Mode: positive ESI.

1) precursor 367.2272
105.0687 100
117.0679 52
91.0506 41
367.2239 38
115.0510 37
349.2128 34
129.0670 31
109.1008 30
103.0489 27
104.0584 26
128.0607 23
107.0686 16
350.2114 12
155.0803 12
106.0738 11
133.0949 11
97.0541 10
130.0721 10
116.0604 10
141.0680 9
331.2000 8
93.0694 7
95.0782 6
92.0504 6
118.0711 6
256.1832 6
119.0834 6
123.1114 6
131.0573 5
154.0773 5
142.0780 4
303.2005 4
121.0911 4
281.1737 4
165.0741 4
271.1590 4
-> Ion formula C24H31O3+; adduct and structure open. This ion alone may not settle the call. Confidence 0.93. RT 1145 s.
Assigned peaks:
  93.0694: C7H9+
  105.0687: C8H9+
  107.0686: C4H11O3+
  109.1008: C8H13+
  117.0679: C9H9+
  119.0834: C9H11+
  141.0680: C11H9+
  349.2128: C24H29O2+
  367.2239: precursor

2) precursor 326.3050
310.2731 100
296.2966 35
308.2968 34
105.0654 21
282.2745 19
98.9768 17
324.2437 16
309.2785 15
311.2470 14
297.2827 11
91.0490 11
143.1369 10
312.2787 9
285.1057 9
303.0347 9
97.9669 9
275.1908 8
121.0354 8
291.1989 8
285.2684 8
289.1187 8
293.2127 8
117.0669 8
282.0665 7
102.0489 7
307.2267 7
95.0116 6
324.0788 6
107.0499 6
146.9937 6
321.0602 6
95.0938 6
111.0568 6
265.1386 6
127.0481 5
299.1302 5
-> Ion formula C20H40NO2+; adduct and structure open. Confidence 0.98. RT 1173 s.
Assigned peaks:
  107.0499: C7H7O+
  282.2745: C18H36NO+
  296.2966: C19H38NO+
  308.2968: C20H38NO+
  309.2785: C20H37O2+
  310.2731: C19H36NO2+

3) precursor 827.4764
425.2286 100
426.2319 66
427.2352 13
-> Ion formula C48H68NaO10+; adduct and structure open. Likely class: Steroids and steroid derivatives. Confidence 0.96. RT 1148 s.
Chance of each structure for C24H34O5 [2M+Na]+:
  Dehydrocholic acid, CC(CCC(=O)O)C1CCC2C3C(=O)CC4CC(=O)CCC4(C)C3CC(=O)C12C 0.23
  CC(CCC(=O)O)C1CCC2C3CC(=O)C4CC(=O)CCC4(C)C3CC(=O)C12C 0.07
  other 0.70

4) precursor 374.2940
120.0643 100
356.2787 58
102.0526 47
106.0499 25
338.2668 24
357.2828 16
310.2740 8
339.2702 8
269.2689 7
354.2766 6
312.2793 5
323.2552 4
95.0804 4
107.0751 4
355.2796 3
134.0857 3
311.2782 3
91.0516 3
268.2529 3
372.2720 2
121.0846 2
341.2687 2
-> Ion C20H40NO5+, likely [M+H]+ of C20H39NO5; structure open. Confidence 0.94. RT 1127 s.
Assigned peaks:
  102.0526: C4H8NO2+
  106.0499: C3H8NO3+
  120.0643: C4H10NO3+
  310.2740: C19H36NO2+
  338.2668: C20H36NO3+
  356.2787: C20H38NO4+

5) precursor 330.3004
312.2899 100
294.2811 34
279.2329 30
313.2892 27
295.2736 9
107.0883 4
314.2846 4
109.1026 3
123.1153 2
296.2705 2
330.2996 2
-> Ion formula C19H40NO3+; adduct and structure open. Confidence 0.91. RT 1097 s.
Assigned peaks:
  294.2811: C19H36NO+
  312.2899: C19H38NO2+
  330.2996: precursor
Chance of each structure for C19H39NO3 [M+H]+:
  Penaresidin A, CCC(C)C(O)CCCCCCCCCCC1NC(CO)C1O 0.07
  Penaresidin B, CC(C)CC(O)CCCCCCCCCCC1NC(CO)C1O 0.04
  CCCCCCCCCCCCCCC(O)CC(=O)NCCO (in silico) 0.04
  other 0.85

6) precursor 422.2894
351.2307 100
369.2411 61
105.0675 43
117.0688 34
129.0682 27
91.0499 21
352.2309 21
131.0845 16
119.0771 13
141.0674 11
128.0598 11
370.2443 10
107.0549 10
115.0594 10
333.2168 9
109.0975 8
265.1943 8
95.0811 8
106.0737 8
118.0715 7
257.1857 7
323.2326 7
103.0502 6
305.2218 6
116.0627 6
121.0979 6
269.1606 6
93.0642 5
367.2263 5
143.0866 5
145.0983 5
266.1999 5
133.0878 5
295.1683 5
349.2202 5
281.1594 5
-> Ion C24H40NO5+, likely [M+NH4]+ of C24H36O5; structure open. Confidence 0.96. RT 1077 s.
Assigned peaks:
  105.0675: C8H9+
  117.0688: C9H9+
  129.0682: C10H9+
  131.0845: C10H11+
  141.0674: C11H9+
  143.0866: C11H11+
  305.2218: C23H29+
  323.2326: C23H31O+
  333.2168: C24H29O+
  351.2307: C24H31O2+
  369.2411: C24H33O3+

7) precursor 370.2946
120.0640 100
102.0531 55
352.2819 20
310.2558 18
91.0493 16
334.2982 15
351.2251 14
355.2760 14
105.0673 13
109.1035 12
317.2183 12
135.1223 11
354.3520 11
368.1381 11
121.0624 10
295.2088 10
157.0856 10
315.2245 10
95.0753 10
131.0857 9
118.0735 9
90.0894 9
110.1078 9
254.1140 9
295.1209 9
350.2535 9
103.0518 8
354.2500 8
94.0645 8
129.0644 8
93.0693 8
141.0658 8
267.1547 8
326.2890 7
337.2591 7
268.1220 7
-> Ion formula C21H40NO4+; adduct and structure open. Confidence 0.99. RT 1170 s.
Assigned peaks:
  90.0894: C4H12NO+
  93.0693: C7H9+
  94.0645: C6H8N+
  102.0531: C4H8NO2+
  120.0640: C4H10NO3+
  121.0624: C8H9O+
  131.0857: C10H11+
  157.0856: C8H13O3+
  352.2819: C21H38NO3+

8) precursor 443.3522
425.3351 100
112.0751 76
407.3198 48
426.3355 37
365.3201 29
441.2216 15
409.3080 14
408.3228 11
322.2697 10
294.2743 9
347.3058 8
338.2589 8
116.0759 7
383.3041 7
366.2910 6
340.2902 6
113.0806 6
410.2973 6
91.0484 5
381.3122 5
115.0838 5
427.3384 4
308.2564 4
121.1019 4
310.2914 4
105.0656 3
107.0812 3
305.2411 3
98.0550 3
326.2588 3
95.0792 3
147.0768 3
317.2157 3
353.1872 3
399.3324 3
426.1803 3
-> Ion C24H47N2O5+, likely [M+H]+ of C24H46N2O5; structure open. Confidence 0.92. RT 1109 s.
Assigned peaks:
  91.0484: C2H7N2O2+
  112.0751: C6H10NO+
  294.2743: C19H36NO+
  308.2564: C19H34NO2+
  322.2697: C20H36NO2+
  347.3058: C22H39N2O+
  381.3122: C22H41N2O3+
  409.3080: C23H41N2O4+
  425.3351: C24H45N2O4+

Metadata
Sample origin: Bacillus velezensis
MS platform: micrOTOF-Q II
Preparation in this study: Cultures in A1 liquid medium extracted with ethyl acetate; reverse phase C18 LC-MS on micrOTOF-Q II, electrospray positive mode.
Sample: material: bacterial culture extract; extract: ethyl acetate; method: C18 reverse phase, ESI positive, micrOTOF-Q II; medium: A1 liquid medium; insecticidal activity class: C
Study: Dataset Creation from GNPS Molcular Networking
Keywords: Marine, Bacteria
Accession: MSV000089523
